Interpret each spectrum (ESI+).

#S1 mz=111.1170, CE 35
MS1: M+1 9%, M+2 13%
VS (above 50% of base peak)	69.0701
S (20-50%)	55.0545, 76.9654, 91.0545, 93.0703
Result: Ion formula C8H15+; adduct and structure open. (p = 1.00). Retention 321 s.
Peak assignments: 69.0701 C5H9+ (C3H6 lost); 55.0545 C4H7+ (C4H8 lost)

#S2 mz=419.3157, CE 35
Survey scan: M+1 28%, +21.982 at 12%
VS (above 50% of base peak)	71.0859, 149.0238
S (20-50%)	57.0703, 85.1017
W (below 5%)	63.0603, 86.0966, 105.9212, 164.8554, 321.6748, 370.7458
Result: Formula C26H42O4 ([M+H]+), rings plus double bonds: 6. No structure assigned. Retention 322 s.
Peak assignments: 149.0238 C8H5O3+; 85.1017 C6H13+; 71.0859 C5H11+; 57.0703 C4H9+

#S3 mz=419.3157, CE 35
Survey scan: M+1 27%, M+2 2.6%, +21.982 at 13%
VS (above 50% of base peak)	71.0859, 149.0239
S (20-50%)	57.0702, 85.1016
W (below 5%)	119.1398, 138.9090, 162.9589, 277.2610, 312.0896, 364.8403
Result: C26H43O4+ fits the precursor and fragments; [M+H]+ of C26H42O4. Structure not assigned. Retention 327 s.
Peak assignments: 149.0239 C8H5O3+; 85.1016 C6H13+; 71.0859 C5H11+; 57.0702 C4H9+

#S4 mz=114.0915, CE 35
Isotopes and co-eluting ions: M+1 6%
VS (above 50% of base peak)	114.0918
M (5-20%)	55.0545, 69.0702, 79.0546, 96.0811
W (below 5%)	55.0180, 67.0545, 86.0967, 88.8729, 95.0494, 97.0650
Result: Ion formula C6H12NO+; adduct and structure open. (p = 1.00). Retention 331 s.
Peak assignments: 114.0918 precursor; 97.0650 C6H9O+ (NH3 lost); 96.0811 C6H10N+ (H2O lost); 86.0967 C5H12N+ (CO lost); 79.0546 C6H7+ (H2O + NH3 lost); 69.0702 C5H9+ (CH3NO lost); 67.0545 C5H7+ (CH5NO lost); 55.0545 C4H7+ (C2H5NO lost); 55.0180 C3H3O+ (C3H9N lost)

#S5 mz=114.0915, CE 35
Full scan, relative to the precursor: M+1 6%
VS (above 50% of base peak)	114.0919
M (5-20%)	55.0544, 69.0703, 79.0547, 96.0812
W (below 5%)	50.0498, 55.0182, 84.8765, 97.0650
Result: Ion formula C6H12NO+; adduct and structure open. (p = 1.00). Retention 325 s.
Peak assignments: 114.0919 precursor; 97.0650 C6H9O+ (NH3 lost); 96.0812 C6H10N+ (H2O lost); 79.0547 C6H7+ (H2O + NH3 lost); 69.0703 C5H9+ (CH3NO lost); 55.0544 C4H7+ (C2H5NO lost); 55.0182 C3H3O+ (C3H9N lost)

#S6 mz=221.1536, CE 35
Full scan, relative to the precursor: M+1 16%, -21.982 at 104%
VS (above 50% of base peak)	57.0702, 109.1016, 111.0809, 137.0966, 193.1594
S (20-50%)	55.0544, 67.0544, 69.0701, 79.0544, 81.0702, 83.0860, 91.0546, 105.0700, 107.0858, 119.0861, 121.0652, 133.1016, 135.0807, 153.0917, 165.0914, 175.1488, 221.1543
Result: Ion formula C14H21O2+; adduct and structure open. (p = 1.00). Retention 326 s.
Peak assignments: 221.1543 precursor; 193.1594 C13H21O+ (CO lost); 175.1488 C13H19+ (CH2O2 lost); 165.0914 C10H13O2+ (C4H8 lost); 153.0917 C9H13O2+ (C5H8 lost); 137.0966 C9H13O+ (C5H8O lost); 135.0807 C9H11O+ (C5H10O lost); 133.1016 C10H13+ (C4H8O2 lost); 121.0652 C8H9O+; 119.0861 C9H11+; 111.0809 C7H11O+; 109.1016 C8H13+; 107.0858 C8H11+; 105.0700 C8H9+; 91.0546 C7H7+; 83.0860 C6H11+; 81.0702 C6H9+; 79.0544 C6H7+; 69.0701 C5H9+; 67.0544 C5H7+; 57.0702 C4H9+; 55.0544 C4H7+

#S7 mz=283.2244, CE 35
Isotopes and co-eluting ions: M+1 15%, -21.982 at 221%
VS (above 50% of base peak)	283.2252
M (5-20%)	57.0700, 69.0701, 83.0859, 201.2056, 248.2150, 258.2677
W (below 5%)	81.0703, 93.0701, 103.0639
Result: Likely formula C15H32O3 ([M+Na]+, ion C15H32NaO3+). Likely class: Organooxygen compounds. Another ion of the same compound would help confirm this. (p = 0.90). Retention 322 s.
Peak assignments: 283.2252 precursor; 93.0701 C7H9+; 83.0859 C6H11+; 81.0703 C6H9+; 69.0701 C5H9+; 57.0700 C4H9+

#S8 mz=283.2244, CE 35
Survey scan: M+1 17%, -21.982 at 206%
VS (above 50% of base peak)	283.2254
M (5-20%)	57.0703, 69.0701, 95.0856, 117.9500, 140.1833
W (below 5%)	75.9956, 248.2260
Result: Likely formula C15H32O3 ([M+Na]+, ion C15H32NaO3+). Likely class: Organooxygen compounds. Another ion of the same compound would help confirm this. (p = 0.90). Retention 328 s.
Peak assignments: 283.2254 precursor; 95.0856 C7H11+; 69.0701 C5H9+; 57.0703 C4H9+

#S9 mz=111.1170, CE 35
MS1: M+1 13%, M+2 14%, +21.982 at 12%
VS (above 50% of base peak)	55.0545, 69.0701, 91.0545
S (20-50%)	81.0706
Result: Ion formula C8H15+; adduct and structure open. (p = 1.00). Retention 332 s.
Peak assignments: 81.0706 C6H9+ (C2H6 lost); 69.0701 C5H9+ (C3H6 lost); 55.0545 C4H7+ (C4H8 lost)

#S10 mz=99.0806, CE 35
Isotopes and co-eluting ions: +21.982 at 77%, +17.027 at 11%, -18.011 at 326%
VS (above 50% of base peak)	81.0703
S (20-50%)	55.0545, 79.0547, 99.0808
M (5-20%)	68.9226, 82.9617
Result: Likely formula C6H10O ([M+H]+, ion C6H11O+). (p = 0.77). Retention 328 s.
Ranked candidates for C6H10O [M+H]+: Cyclohexanone, O=C1CCCCC1 (33%); 2,3-dimethyl-2,3-dihydrofuran, CC1C=COC1C (7%); 3-methylcyclopentanone, CC1CCC(=O)C1 (5%); other (55%)
Peak assignments: 99.0808 precursor; 81.0703 C6H9+ (H2O lost); 55.0545 C4H7+ (C2H4O lost)

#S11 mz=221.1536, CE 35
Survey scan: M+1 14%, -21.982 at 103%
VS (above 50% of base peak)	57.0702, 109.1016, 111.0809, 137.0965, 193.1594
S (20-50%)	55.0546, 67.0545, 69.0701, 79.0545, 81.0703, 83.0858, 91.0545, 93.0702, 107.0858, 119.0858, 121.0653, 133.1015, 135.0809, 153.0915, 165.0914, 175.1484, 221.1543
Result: Ion formula C14H21O2+; adduct and structure open. (p = 1.00). Retention 331 s.
Peak assignments: 221.1543 precursor; 193.1594 C13H21O+ (CO lost); 175.1484 C13H19+ (CH2O2 lost); 165.0914 C10H13O2+ (C4H8 lost); 153.0915 C9H13O2+ (C5H8 lost); 137.0965 C9H13O+ (C5H8O lost); 135.0809 C9H11O+ (C5H10O lost); 133.1015 C10H13+ (C4H8O2 lost); 121.0653 C8H9O+; 119.0858 C9H11+; 111.0809 C7H11O+; 109.1016 C8H13+; 107.0858 C8H11+; 93.0702 C7H9+; 91.0545 C7H7+; 83.0858 C6H11+; 81.0703 C6H9+; 79.0545 C6H7+; 69.0701 C5H9+; 67.0545 C5H7+; 57.0702 C4H9+; 55.0546 C4H7+

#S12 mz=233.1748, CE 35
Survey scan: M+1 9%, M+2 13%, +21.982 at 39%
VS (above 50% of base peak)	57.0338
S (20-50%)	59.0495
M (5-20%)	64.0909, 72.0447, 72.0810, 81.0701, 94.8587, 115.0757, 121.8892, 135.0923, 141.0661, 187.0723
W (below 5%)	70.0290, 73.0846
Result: Ion formula C12H25O4+; adduct and structure open. (p = 0.92). Retention 329 s.
Peak assignments: 115.0757 C6H11O2+; 81.0701 C6H9+; 59.0495 C3H7O+; 57.0338 C3H5O+

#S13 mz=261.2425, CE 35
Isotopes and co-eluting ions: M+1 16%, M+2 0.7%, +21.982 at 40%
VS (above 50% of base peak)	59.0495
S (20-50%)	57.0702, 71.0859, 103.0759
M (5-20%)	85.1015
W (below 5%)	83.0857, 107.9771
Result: Likely formula C15H32O3 ([M+H]+, ion C15H33O3+). Likely class: Organooxygen compounds. (p = 0.97). Retention 324 s.
Ranked candidates for C15H32O3 [M+H]+: 1-[2-(2-methoxyethoxy)ethoxy]decane, CCCCCCCCCCOCCOCCOC (45%); other (55%)
Peak assignments: 103.0759 C5H11O2+; 85.1015 C6H13+; 71.0859 C5H11+; 59.0495 C3H7O+; 57.0702 C4H9+

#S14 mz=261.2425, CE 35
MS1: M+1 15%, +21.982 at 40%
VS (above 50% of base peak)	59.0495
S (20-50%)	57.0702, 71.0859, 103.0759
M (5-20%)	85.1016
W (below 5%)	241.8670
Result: Likely formula C15H32O3 ([M+H]+, ion C15H33O3+). Likely class: Organooxygen compounds. (p = 0.97). Retention 329 s.
Ranked candidates for C15H32O3 [M+H]+: 1-[2-(2-methoxyethoxy)ethoxy]decane, CCCCCCCCCCOCCOCCOC (45%); other (55%)
Peak assignments: 103.0759 C5H11O2+; 85.1016 C6H13+; 71.0859 C5H11+; 59.0495 C3H7O+; 57.0702 C4H9+

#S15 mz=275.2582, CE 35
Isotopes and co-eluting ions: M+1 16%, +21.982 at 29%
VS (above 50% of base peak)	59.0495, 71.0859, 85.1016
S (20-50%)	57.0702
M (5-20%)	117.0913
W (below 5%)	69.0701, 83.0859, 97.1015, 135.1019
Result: Likely formula C16H34O3 ([M+H]+, ion C16H35O3+). (p = 0.99). Retention 330 s.
Ranked candidates for C16H34O3 [M+H]+: 1-(1-decoxypropan-2-yloxy)propan-2-ol, CCCCCCCCCCOCC(C)OCC(C)O (11%); CC(C)CCCC(C)CCOCC(C)OCC(C)O (in silico) (8%); other (81%)
Peak assignments: 117.0913 C6H13O2+; 85.1016 C6H13+; 71.0859 C5H11+; 69.0701 C5H9+; 59.0495 C3H7O+; 57.0702 C4H9+

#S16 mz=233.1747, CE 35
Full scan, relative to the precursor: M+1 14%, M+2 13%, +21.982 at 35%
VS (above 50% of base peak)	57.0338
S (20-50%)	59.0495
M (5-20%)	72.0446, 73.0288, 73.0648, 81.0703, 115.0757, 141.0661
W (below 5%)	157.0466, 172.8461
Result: Ion formula C12H25O4+; adduct and structure open. (p = 0.98). Retention 324 s.
Ranked candidates: C=CCOCC(C)OCC(C)OCC(C)O as [M+H]+ (5%); Tetrapropylene glycol, CC(O)COC(C)COC(C)COC(C)CO as [M+H-H2O]+ (5%); other (90%)
Peak assignments: 115.0757 C6H11O2+; 81.0703 C6H9+; 73.0648 C4H9O+; 73.0288 C3H5O2+; 59.0495 C3H7O+; 57.0338 C3H5O+

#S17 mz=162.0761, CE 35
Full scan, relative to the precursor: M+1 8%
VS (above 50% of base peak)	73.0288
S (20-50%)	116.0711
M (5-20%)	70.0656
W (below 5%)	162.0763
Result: Ion formula C6H12NO4+; adduct and structure open. (p = 0.99). Retention 326 s.
Peak assignments: 162.0763 precursor; 116.0711 C5H10NO2+ (CH2O2 lost); 73.0288 C3H5O2+ (C3H7NO2 lost); 70.0656 C4H8N+ (C2H4O4 lost)

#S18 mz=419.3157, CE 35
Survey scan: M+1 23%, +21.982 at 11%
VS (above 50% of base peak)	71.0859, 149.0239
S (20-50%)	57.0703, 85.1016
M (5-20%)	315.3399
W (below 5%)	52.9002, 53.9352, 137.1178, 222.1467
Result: C26H43O4+ fits the precursor and fragments; [M+H]+ of C26H42O4. Structure not assigned. Retention 333 s.
Peak assignments: 149.0239 C8H5O3+; 85.1016 C6H13+; 71.0859 C5H11+; 57.0703 C4H9+

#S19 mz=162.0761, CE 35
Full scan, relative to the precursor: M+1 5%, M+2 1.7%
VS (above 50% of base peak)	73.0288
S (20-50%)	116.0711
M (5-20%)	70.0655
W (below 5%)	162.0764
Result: Ion formula C6H12NO4+; adduct and structure open. (p = 0.99). Retention 331 s.
Peak assignments: 162.0764 precursor; 116.0711 C5H10NO2+ (CH2O2 lost); 73.0288 C3H5O2+ (C3H7NO2 lost); 70.0655 C4H8N+ (C2H4O4 lost)

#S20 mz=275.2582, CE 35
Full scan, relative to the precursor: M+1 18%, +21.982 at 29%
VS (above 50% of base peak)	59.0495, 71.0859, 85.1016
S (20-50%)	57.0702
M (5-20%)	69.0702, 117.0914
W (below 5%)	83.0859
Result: Likely formula C16H34O3 ([M+H]+, ion C16H35O3+). (p = 0.99). Retention 325 s.
Ranked candidates for C16H34O3 [M+H]+: 1-(1-decoxypropan-2-yloxy)propan-2-ol, CCCCCCCCCCOCC(C)OCC(C)O (11%); CC(C)CCCC(C)CCOCC(C)OCC(C)O (in silico) (8%); other (81%)
Peak assignments: 117.0914 C6H13O2+; 85.1016 C6H13+; 71.0859 C5H11+; 69.0702 C5H9+; 59.0495 C3H7O+; 57.0702 C4H9+

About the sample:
Species: Vibrio cholerae
Mass spectrometer: Thermo Fusion Orbitrap
Sample: strain: N16961 background; material: bacterial cells; method: rp pos; sample source: Bacterial origin; factor: mutanat
Project: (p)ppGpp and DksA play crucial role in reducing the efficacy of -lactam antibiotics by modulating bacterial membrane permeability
